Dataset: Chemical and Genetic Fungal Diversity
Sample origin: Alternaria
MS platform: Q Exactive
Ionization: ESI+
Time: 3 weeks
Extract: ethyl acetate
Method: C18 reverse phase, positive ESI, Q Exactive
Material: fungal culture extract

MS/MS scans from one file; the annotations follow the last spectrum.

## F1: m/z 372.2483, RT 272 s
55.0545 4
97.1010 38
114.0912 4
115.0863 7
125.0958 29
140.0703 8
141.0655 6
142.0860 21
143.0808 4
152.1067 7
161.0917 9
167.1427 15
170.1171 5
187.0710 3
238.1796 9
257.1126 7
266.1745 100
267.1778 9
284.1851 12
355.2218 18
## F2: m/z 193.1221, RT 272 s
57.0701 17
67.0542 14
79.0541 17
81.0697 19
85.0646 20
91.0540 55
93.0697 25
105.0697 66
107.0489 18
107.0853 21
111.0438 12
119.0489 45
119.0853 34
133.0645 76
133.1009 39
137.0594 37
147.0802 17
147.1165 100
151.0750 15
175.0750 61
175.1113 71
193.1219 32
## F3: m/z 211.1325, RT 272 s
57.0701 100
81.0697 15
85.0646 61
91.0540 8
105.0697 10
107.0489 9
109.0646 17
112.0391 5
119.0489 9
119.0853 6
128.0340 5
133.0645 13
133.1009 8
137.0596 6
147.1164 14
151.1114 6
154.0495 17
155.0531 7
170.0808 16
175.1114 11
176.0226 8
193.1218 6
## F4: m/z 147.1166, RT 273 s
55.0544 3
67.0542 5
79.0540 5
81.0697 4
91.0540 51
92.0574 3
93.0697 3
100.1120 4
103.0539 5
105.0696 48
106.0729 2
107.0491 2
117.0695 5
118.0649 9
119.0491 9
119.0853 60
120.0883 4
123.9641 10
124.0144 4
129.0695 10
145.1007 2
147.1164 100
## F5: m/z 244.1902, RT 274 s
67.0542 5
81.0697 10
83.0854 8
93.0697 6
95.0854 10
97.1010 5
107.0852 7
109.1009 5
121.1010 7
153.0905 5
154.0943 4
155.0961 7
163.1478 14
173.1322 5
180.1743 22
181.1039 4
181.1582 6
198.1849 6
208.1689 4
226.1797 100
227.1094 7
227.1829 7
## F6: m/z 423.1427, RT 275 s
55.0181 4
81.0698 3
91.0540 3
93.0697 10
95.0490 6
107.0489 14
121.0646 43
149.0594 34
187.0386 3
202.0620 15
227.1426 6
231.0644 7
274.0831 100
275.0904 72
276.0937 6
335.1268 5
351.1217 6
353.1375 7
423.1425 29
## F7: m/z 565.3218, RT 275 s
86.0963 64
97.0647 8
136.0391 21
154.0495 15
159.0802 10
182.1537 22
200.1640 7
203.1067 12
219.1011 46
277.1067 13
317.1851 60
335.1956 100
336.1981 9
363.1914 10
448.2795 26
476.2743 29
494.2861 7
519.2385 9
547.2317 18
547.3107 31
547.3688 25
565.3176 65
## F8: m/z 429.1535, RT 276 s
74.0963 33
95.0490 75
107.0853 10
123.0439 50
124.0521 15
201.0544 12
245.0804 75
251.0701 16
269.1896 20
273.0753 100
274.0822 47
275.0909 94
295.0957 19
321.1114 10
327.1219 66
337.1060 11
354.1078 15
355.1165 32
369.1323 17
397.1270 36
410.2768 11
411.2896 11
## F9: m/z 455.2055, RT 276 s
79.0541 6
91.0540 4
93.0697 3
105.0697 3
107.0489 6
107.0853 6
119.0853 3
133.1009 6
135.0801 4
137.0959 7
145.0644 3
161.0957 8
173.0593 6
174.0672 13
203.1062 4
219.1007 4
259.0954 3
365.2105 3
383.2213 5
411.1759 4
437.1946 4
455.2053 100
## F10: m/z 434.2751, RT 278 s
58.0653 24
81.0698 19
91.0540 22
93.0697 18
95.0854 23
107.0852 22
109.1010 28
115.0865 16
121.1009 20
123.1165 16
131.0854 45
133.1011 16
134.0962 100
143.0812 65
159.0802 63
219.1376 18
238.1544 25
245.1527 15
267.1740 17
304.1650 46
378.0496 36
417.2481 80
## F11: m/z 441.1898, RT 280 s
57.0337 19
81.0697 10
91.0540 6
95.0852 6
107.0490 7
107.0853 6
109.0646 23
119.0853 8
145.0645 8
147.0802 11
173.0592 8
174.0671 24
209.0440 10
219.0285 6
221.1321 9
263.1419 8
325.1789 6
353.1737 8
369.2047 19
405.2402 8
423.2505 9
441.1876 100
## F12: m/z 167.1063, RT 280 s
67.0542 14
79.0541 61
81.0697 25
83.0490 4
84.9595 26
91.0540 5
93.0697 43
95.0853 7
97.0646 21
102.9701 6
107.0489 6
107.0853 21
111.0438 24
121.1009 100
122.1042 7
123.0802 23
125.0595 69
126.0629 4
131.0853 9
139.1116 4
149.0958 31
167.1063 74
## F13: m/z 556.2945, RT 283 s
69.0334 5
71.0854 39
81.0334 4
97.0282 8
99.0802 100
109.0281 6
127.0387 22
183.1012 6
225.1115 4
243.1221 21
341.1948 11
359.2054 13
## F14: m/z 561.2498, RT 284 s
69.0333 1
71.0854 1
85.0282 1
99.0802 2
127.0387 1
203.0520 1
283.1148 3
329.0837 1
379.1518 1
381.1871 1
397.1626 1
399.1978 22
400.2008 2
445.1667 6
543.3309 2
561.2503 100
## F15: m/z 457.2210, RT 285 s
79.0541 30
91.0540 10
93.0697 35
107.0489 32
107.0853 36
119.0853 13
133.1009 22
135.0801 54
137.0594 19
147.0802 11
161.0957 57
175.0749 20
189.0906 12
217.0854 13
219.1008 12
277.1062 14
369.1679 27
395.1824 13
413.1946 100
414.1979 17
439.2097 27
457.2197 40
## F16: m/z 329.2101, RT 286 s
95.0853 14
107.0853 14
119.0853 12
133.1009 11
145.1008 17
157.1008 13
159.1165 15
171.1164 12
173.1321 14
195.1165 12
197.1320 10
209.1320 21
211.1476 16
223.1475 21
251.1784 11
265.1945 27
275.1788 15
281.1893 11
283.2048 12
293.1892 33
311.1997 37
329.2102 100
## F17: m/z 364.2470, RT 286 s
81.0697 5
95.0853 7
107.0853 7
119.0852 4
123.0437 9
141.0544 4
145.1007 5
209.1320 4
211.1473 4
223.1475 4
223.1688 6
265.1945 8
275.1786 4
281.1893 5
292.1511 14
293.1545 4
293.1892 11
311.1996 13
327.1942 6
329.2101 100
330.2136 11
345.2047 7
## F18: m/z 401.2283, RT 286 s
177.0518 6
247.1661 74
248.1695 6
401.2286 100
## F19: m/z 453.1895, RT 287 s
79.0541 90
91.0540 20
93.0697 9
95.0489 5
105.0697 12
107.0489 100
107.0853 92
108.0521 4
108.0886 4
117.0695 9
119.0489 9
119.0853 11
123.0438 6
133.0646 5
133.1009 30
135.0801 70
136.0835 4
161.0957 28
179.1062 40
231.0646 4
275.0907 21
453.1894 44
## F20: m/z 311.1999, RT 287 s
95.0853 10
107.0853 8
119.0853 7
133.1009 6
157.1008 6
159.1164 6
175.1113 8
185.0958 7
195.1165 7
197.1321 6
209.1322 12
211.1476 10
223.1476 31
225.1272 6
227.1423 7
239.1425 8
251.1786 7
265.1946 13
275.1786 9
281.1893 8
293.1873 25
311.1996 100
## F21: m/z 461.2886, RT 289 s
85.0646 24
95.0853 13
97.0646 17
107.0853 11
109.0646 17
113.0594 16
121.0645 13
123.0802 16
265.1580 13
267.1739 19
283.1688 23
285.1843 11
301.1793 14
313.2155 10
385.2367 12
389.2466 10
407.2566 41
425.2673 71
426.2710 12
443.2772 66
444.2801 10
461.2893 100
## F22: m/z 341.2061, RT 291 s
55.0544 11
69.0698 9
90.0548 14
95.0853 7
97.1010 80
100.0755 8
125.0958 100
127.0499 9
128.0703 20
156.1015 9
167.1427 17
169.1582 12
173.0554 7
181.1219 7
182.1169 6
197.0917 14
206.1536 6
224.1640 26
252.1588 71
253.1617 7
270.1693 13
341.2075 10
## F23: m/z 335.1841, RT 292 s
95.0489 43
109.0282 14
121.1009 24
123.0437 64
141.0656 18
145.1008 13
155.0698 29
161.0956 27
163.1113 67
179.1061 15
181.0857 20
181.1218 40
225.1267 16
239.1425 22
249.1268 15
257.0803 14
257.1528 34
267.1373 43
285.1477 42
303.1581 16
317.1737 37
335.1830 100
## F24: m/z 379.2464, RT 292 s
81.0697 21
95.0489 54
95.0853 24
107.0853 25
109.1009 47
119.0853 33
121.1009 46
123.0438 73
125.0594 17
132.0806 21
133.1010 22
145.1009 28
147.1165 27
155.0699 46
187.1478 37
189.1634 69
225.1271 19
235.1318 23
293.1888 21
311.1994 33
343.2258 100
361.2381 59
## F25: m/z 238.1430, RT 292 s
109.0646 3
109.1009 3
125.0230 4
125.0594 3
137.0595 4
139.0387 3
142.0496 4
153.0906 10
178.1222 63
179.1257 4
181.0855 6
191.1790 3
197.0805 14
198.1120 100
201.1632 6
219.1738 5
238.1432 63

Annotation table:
F1 (372.2483): C18H34N3O5+; most likely C18H30N2O5 as [M+NH4]+. No structure assigned. (p = 0.82).
Annotated peaks: 355.2218 C18H31N2O5+ (NH3 lost); 284.1851 C15H26NO4+ (C3H8N2O lost); 266.1745 C15H24NO3+; 257.1126 C11H17N2O5+; 238.1796 C14H24NO2+; 170.1171 C9H16NO2+; 167.1427 C11H19O+; 161.0917 C6H13N2O3+; 152.1067 C9H14NO+; 143.0808 C6H11N2O2+; 142.0860 C7H12NO2+; 141.0655 C6H9N2O2+; 140.0703 C7H10NO2+; 125.0958 C8H13O+; 115.0863 C5H11N2O+; 97.1010 C7H13+; 55.0545 C4H7+
F2 (193.1221): The ion is C12H17O2+.
Annotated peaks: 193.1219 precursor; 175.1113 C12H15O+ (H2O lost); 151.0750 C9H11O2+ (C3H6 lost); 147.1165 C11H15+ (CH2O2 lost); 147.0802 C10H11O+ (C2H6O lost); 137.0594 C8H9O2+ (C4H8 lost); 133.1009 C10H13+ (C2H4O2 lost); 133.0645 C9H9O+ (C3H8O lost); 119.0853 C9H11+ (C3H6O2 lost); 119.0489 C8H7O+ (C4H10O lost); 111.0438 C6H7O2+ (C6H10 lost); 107.0853 C8H11+ (C4H6O2 lost); 107.0489 C7H7O+ (C5H10O lost); 105.0697 C8H9+ (C4H8O2 lost); 93.0697 C7H9+; 91.0540 C7H7+; 85.0646 C5H9O+; 81.0697 C6H9+; 79.0541 C6H7+; 67.0542 C5H7+; 57.0701 C4H9+
F3 (211.1325): The ion is C12H19O3+. (p = 1.00).
Annotated peaks: 193.1218 C12H17O2+ (H2O lost); 175.1114 C12H15O+ (2 H2O lost); 151.1114 C10H15O+ (C2H4O2 lost); 147.1164 C11H15+ (CH2O2 + H2O lost); 137.0596 C8H9O2+ (C4H10O lost); 133.1009 C10H13+ (C2H6O3 lost); 133.0645 C9H9O+ (C3H10O2 lost); 119.0853 C9H11+ (C3H8O3 lost); 109.0646 C7H9O+; 107.0489 C7H7O+; 105.0697 C8H9+; 91.0540 C7H7+; 85.0646 C5H9O+; 81.0697 C6H9+; 57.0701 C4H9+
F4 (147.1166): The ion is C11H15+. (p = 1.00).
Annotated peaks: 147.1164 precursor; 119.0853 C9H11+ (C2H4 lost); 117.0695 C9H9+ (C2H6 lost); 105.0696 C8H9+ (C3H6 lost); 103.0539 C8H7+ (C3H8 lost); 93.0697 C7H9+ (C4H6 lost); 91.0540 C7H7+ (C4H8 lost); 81.0697 C6H9+ (C5H6 lost); 79.0540 C6H7+ (C5H8 lost); 67.0542 C5H7+ (C6H8 lost); 55.0544 C4H7+ (C7H8 lost)
F5 (244.1902): C13H26NO3+; most likely C13H25NO3 as [M+H]+. No structure assigned. Likely class: Fatty Acyls.
Annotated peaks: 226.1797 C13H24NO2+ (H2O lost); 198.1849 C12H24NO+ (CH2O2 lost); 181.1582 C12H21O+ (CH5NO2 lost); 180.1743 C12H22N+ (CH2O2 + H2O lost); 173.1322 C13H17+ (H9NO3 lost); 163.1478 C12H19+ (CH7NO3 lost); 109.1009 C8H13+; 107.0852 C8H11+; 97.1010 C7H13+; 95.0854 C7H11+; 93.0697 C7H9+; 83.0854 C6H11+; 81.0697 C6H9+; 67.0542 C5H7+
Chance of each structure for C13H25NO3 [M+H]+: 0.21 13-amino-13-oxotridecanoic acid, NC(=O)CCCCCCCCCCCC(=O)O (in silico); 0.79 something else
F6 (423.1427): The ion is best explained as C24H23O7+.
Annotated peaks: 423.1425 precursor; 353.1375 C21H21O5+ (C3H2O2 lost); 351.1217 C21H19O5+ (C3H4O2 lost); 335.1268 C21H19O4+ (C3H4O3 lost); 275.0904 C15H15O5+; 274.0831 C15H14O5+•; 231.0644 C13H11O4+; 227.1426 C16H19O+; 202.0620 C12H10O3+•; 149.0594 C9H9O2+; 121.0646 C8H9O+; 107.0489 C7H7O+; 95.0490 C6H7O+; 93.0697 C7H9+
F7 (565.3218): C28H45N4O8+; most likely C28H44N4O8 as [M+H]+. No structure assigned.
Annotated peaks: 565.3176 precursor; 547.3107 C28H43N4O7+ (H2O lost); 494.2861 C25H40N3O7+ (C3H5NO lost); 476.2743 C25H38N3O6+ (C3H7NO2 lost); 448.2795 C24H38N3O5+; 363.1914 C19H27N2O5+; 335.1956 C18H27N2O4+; 317.1851 C18H25N2O3+; 277.1067 C15H17O5+; 219.1011 C13H15O3+; 203.1067 C13H15O2+; 200.1640 C11H22NO2+; 182.1537 C11H20NO+; 159.0802 C11H11O+; 154.0495 C7H8NO3+; 136.0391 C7H6NO2+; 97.0647 C6H9O+; 86.0963 C5H12N+
F8 (429.1535): The ion is C23H25O8+.
Annotated peaks: 397.1270 C22H21O7+ (CH4O lost); 369.1323 C21H21O6+ (C2H4O2 lost); 355.1165 C20H19O6+ (C3H6O2 lost); 337.1060 C20H17O5+ (C3H8O3 lost); 327.1219 C19H19O5+; 321.1114 C20H17O4+; 295.0957 C18H15O4+; 275.0909 C15H15O5+; 274.0822 C15H14O5+•; 273.0753 C15H13O5+; 251.0701 C16H11O3+; 245.0804 C14H13O4+; 201.0544 C12H9O3+; 124.0521 C7H8O2+•; 123.0439 C7H7O2+; 107.0853 C8H11+; 95.0490 C6H7O+
F9 (455.2055): The ion is C26H31O7+.
Annotated peaks: 455.2053 precursor; 437.1946 C26H29O6+ (H2O lost); 383.2213 C24H31O4+ (C2O3 lost); 365.2105 C24H29O3+ (C2H2O4 lost); 259.0954 C15H15O4+; 219.1007 C13H15O3+; 203.1062 C13H15O2+; 174.0672 C11H10O2+•; 173.0593 C11H9O2+; 161.0957 C11H13O+; 145.0644 C10H9O+; 137.0959 C9H13O+; 135.0801 C9H11O+; 133.1009 C10H13+; 119.0853 C9H11+; 107.0853 C8H11+; 107.0489 C7H7O+; 105.0697 C8H9+; 93.0697 C7H9+; 91.0540 C7H7+; 79.0541 C6H7+
F10 (434.2751): C22H36N5O4+; most likely C22H32N4O4 as [M+NH4]+. No structure assigned. Likely class: Carboxylic acids and derivatives.
Annotated peaks: 417.2481 C22H33N4O4+ (NH3 lost); 304.1650 C16H22N3O3+; 267.1740 C19H23O+; 245.1527 C16H21O2+; 238.1544 C12H20N3O2+; 219.1376 C14H19O2+; 159.0802 C11H11O+; 143.0812 C6H11N2O2+; 134.0962 C9H12N+; 133.1011 C10H13+; 131.0854 C10H11+; 123.1165 C9H15+; 115.0865 C5H11N2O+; 109.1010 C8H13+; 107.0852 C8H11+; 95.0854 C7H11+; 93.0697 C7H9+; 91.0540 C7H7+; 81.0698 C6H9+; 58.0653 C3H8N+
F11 (441.1898): Ion formula probably C25H29O7+. (p = 0.78).
Annotated peaks: 441.1876 precursor; 369.2047 C23H29O4+ (C2O3 lost); 353.1737 C22H25O4+ (C3H4O3 lost); 325.1789 C21H25O3+; 263.1419 C19H19O+; 221.1321 C17H17+; 219.0285 C11H7O5+; 209.0440 C10H9O5+; 174.0671 C11H10O2+•; 173.0592 C11H9O2+; 147.0802 C10H11O+; 145.0645 C10H9O+; 119.0853 C9H11+; 109.0646 C7H9O+; 107.0853 C8H11+; 107.0490 C7H7O+; 95.0852 C7H11+; 91.0540 C7H7+; 81.0697 C6H9+; 57.0337 C3H5O+
F12 (167.1063): The ion is C10H15O2+. (p = 1.00).
Annotated peaks: 167.1063 precursor; 149.0958 C10H13O+ (H2O lost); 139.1116 C9H15O+ (CO lost); 131.0853 C10H11+ (2 H2O lost); 125.0595 C7H9O2+ (C3H6 lost); 123.0802 C8H11O+ (C2H4O lost); 111.0438 C6H7O2+ (C4H8 lost); 107.0853 C8H11+ (C2H4O2 lost); 107.0489 C7H7O+ (C3H8O lost); 97.0646 C6H9O+ (C4H6O lost); 95.0853 C7H11+ (C3H4O2 lost); 93.0697 C7H9+ (C3H6O2 lost); 91.0540 C7H7+ (C3H8O2 lost); 81.0697 C6H9+ (C4H6O2 lost); 79.0541 C6H7+ (C4H8O2 lost); 67.0542 C5H7+
F13 (556.2945): C24H46NO13+; most likely C24H42O13 as [M+NH4]+. No structure assigned. Likely class: Saccharolipids. (p = 1.00).
Annotated peaks: 359.2054 C18H31O7+; 243.1221 C12H19O5+; 225.1115 C12H17O4+; 183.1012 C10H15O3+; 127.0387 C6H7O3+; 109.0281 C6H5O2+; 99.0802 C6H11O+; 97.0282 C5H5O2+; 71.0854 C5H11+; 69.0334 C4H5O+
Chance of each structure for C24H42O13 [M+NH4]+: 0.08 CCC(C)CC(=O)OC1C(CO)OC(OC2(CO)OC(CO)C(O)C2O)C(OC(=O)CC(C)CC)C1O; 0.04 CCCCCC(=O)OC1C(O)OC(COC2OC(CO)C(OC(=O)CCCCC)C(O)C2O)C(O)C1O; 0.04 CCCCCC(=O)OCC1OC(OC2OC(COC(=O)CCCCC)C(O)C(O)C2O)C(O)C(O)C1O; 0.03 CCCCCC(=O)OC1C(O)C(O)OC(COC2OC(CO)C(O)C(OC(=O)CCCCC)C2O)C1O; 0.81 something else
F14 (561.2498): C24H42NaO13+; most likely C24H42O13 as [M+Na]+. No structure assigned. Likely class: Saccharolipids.
Annotated peaks: 561.2503 precursor; 445.1667 C18H30NaO11+; 399.1978 C18H32NaO8+; 381.1871 C18H30NaO7+; 283.1148 C12H20NaO6+; 203.0520 C6H12NaO6+; 127.0387 C6H7O3+; 99.0802 C6H11O+; 85.0282 C4H5O2+; 71.0854 C5H11+
Chance of each structure for C24H42O13 [M+Na]+: 0.09 CCC(C)CC(=O)OC1C(CO)OC(OC2(CO)OC(CO)C(O)C2O)C(OC(=O)CC(C)CC)C1O; 0.04 CCCCCC(=O)OC(C(=O)CCCCC)C1(OC2OC(CO)C(O)C(O)C2O)OC(CO)C(O)C1O; 0.87 something else
F15 (457.2210): The ion is C26H33O7+. (p = 0.97).
Annotated peaks: 457.2197 precursor; 439.2097 C26H31O6+ (H2O lost); 413.1946 C24H29O6+ (C2H4O lost); 369.1679 C22H25O5+ (C4H8O2 lost); 277.1062 C15H17O5+; 219.1008 C13H15O3+; 217.0854 C13H13O3+; 189.0906 C12H13O2+; 175.0749 C11H11O2+; 161.0957 C11H13O+; 147.0802 C10H11O+; 137.0594 C8H9O2+; 135.0801 C9H11O+; 133.1009 C10H13+; 119.0853 C9H11+; 107.0853 C8H11+; 107.0489 C7H7O+; 93.0697 C7H9+; 91.0540 C7H7+; 79.0541 C6H7+
F16 (329.2101): The ion is C21H29O3+. (p = 1.00).
Annotated peaks: 329.2102 precursor; 311.1997 C21H27O2+ (H2O lost); 293.1892 C21H25O+ (2 H2O lost); 283.2048 C20H27O+ (CH2O2 lost); 281.1893 C20H25O+ (CH4O2 lost); 275.1788 C21H23+ (3 H2O lost); 265.1945 C20H25+ (CH2O2 + H2O lost); 251.1784 C19H23+ (C2H6O3 lost); 223.1475 C17H19+; 211.1476 C16H19+; 209.1320 C16H17+; 197.1320 C15H17+; 195.1165 C15H15+; 173.1321 C13H17+; 171.1164 C13H15+; 159.1165 C12H15+; 157.1008 C12H13+; 145.1008 C11H13+; 133.1009 C10H13+; 119.0853 C9H11+; 107.0853 C8H11+; 95.0853 C7H11+
F17 (364.2470): C21H34NO4+; most likely C21H30O4 as [M+NH4]+. No structure assigned. (p = 0.98).
Annotated peaks: 329.2101 C21H29O3+ (H2O + NH3 lost); 311.1996 C21H27O2+ (2 H2O + NH3 lost); 293.1892 C21H25O+ (H9NO3 lost); 281.1893 C20H25O+ (CH9NO3 lost); 275.1786 C21H23+ (H11NO4 lost); 265.1945 C20H25+ (CH9NO4 lost); 223.1688 C14H23O2+; 145.1007 C11H13+; 141.0544 C7H9O3+; 123.0437 C7H7O2+; 107.0853 C8H11+; 95.0853 C7H11+; 81.0697 C6H9+
Chance of each structure for C21H30O4 [M+NH4]+: 0.14 CC12CCC(O)CC1=CCC1C2C(=O)CC2(C)C(C(=O)CO)CCC12; 0.05 CC12CCC=CC1=CCC1C2C(O)CC2(C)C1CCC2(O)C(=O)CO; 0.05 CC12OCC34C(O)CC5C(CC=C6CC(O)CCC65C)C3(CCC14)O2; 0.76 something else
F18 (401.2283): C22H34NaO5+; most likely C22H34O5 as [M+Na]+. No structure assigned. Likely class: Prenol lipids. (p = 1.00).
Annotated peaks: 401.2286 precursor; 247.1661 C14H24NaO2+; 177.0518 C8H10NaO3+
Chance of each structure for C22H34O5 [M+Na]+: 0.09 Tricycloalternarene 7b, COC1CCC2=C(CC3C(C(C)CCC(O)C(C)(C)O)=CCC3(C)O2)C1=O; 0.07 Tricycloalternarene 7a, COC1CCC(=O)C2=C1OC1(C)CC=C(C(C)CCC(O)C(C)(C)O)C1C2; 0.84 something else
F19 (453.1895): Ion formula probably C26H29O7+.
Annotated peaks: 453.1894 precursor; 275.0907 C15H15O5+; 231.0646 C13H11O4+; 179.1062 C11H15O2+; 161.0957 C11H13O+; 135.0801 C9H11O+; 133.1009 C10H13+; 133.0646 C9H9O+; 123.0438 C7H7O2+; 119.0853 C9H11+; 119.0489 C8H7O+; 117.0695 C9H9+; 107.0853 C8H11+; 107.0489 C7H7O+; 105.0697 C8H9+; 95.0489 C6H7O+; 93.0697 C7H9+; 91.0540 C7H7+; 79.0541 C6H7+
F20 (311.1999): The ion is C21H27O2+. Co-elutes with F16, which gives this ion as a fragment: possibly formed in the source.
Annotated peaks: 311.1996 precursor; 281.1893 C20H25O+ (CH2O lost); 275.1786 C21H23+ (2 H2O lost); 265.1946 C20H25+ (CH2O2 lost); 251.1786 C19H23+ (C2H4O2 lost); 239.1425 C17H19O+ (C4H8O lost); 227.1423 C16H19O+ (C5H8O lost); 225.1272 C16H17O+ (C5H10O lost); 223.1476 C17H19+ (C4H8O2 lost); 211.1476 C16H19+; 209.1322 C16H17+; 197.1321 C15H17+; 195.1165 C15H15+; 185.0958 C13H13O+; 175.1113 C12H15O+; 159.1164 C12H15+; 157.1008 C12H13+; 133.1009 C10H13+; 119.0853 C9H11+; 107.0853 C8H11+; 95.0853 C7H11+
F21 (461.2886): The ion is C27H41O6+.
Annotated peaks: 461.2893 precursor; 443.2772 C27H39O5+ (H2O lost); 425.2673 C27H37O4+ (2 H2O lost); 407.2566 C27H35O3+ (3 H2O lost); 389.2466 C27H33O2+ (H8O4 lost); 385.2367 C24H33O4+ (C3H8O2 lost); 313.2155 C21H29O2+; 301.1793 C19H25O3+; 285.1843 C19H25O2+; 283.1688 C19H23O2+; 267.1739 C19H23O+; 123.0802 C8H11O+; 121.0645 C8H9O+; 113.0594 C6H9O2+; 109.0646 C7H9O+; 107.0853 C8H11+; 97.0646 C6H9O+; 95.0853 C7H11+; 85.0646 C5H9O+
F22 (341.2061): Ion formula probably C17H29N2O5+.
Annotated peaks: 341.2075 precursor; 270.1693 C14H24NO4+ (C3H5NO lost); 252.1588 C14H22NO3+ (C3H7NO2 lost); 224.1640 C13H22NO2+; 206.1536 C13H20NO+; 197.0917 C9H13N2O3+; 182.1169 C10H16NO2+; 181.1219 C11H17O2+; 173.0554 C6H9N2O4+; 169.1582 C11H21O+; 167.1427 C11H19O+; 156.1015 C8H14NO2+; 128.0703 C6H10NO2+; 127.0499 C5H7N2O2+; 125.0958 C8H13O+; 100.0755 C5H10NO+; 97.1010 C7H13+; 95.0853 C7H11+; 90.0548 C3H8NO2+; 69.0698 C5H9+; 55.0544 C4H7+
F23 (335.1841): The ion is C19H27O5+. (p = 1.00).
Annotated peaks: 335.1830 precursor; 317.1737 C19H25O4+ (H2O lost); 303.1581 C18H23O4+ (CH4O lost); 285.1477 C18H21O3+ (CH6O2 lost); 267.1373 C18H19O2+ (CH8O3 lost); 257.1528 C17H21O2+ (C2H6O3 lost); 249.1268 C18H17O+ (CH10O4 lost); 239.1425 C17H19O+ (C2H8O4 lost); 225.1267 C16H17O+; 181.1218 C11H17O2+; 181.0857 C10H13O3+; 179.1061 C11H15O2+; 163.1113 C11H15O+; 161.0956 C11H13O+; 155.0698 C8H11O3+; 145.1008 C11H13+; 123.0437 C7H7O2+; 109.0282 C6H5O2+; 95.0489 C6H7O+
F24 (379.2464): The ion is C22H35O5+. Likely class: Prenol lipids.
Annotated peaks: 343.2258 C22H31O3+ (2 H2O lost); 311.1994 C21H27O2+ (CH8O3 lost); 293.1888 C21H25O+ (CH10O4 lost); 235.1318 C14H19O3+; 189.1634 C14H21+; 187.1478 C14H19+; 155.0699 C8H11O3+; 147.1165 C11H15+; 145.1009 C11H13+; 133.1010 C10H13+; 125.0594 C7H9O2+; 123.0438 C7H7O2+; 119.0853 C9H11+; 109.1009 C8H13+; 107.0853 C8H11+; 95.0853 C7H11+; 95.0489 C6H7O+; 81.0697 C6H9+
F25 (238.1430): The ion is C13H20NO3+. (p = 1.00).
Annotated peaks: 238.1432 precursor; 198.1120 C10H16NO3+ (C3H4 lost); 181.0855 C10H13O3+ (C3H7N lost); 178.1222 C11H16NO+ (C2H4O2 lost); 153.0906 C9H13O2+ (C4H7NO lost); 142.0496 C6H8NO3+ (C7H12 lost); 125.0230 C6H5O3+
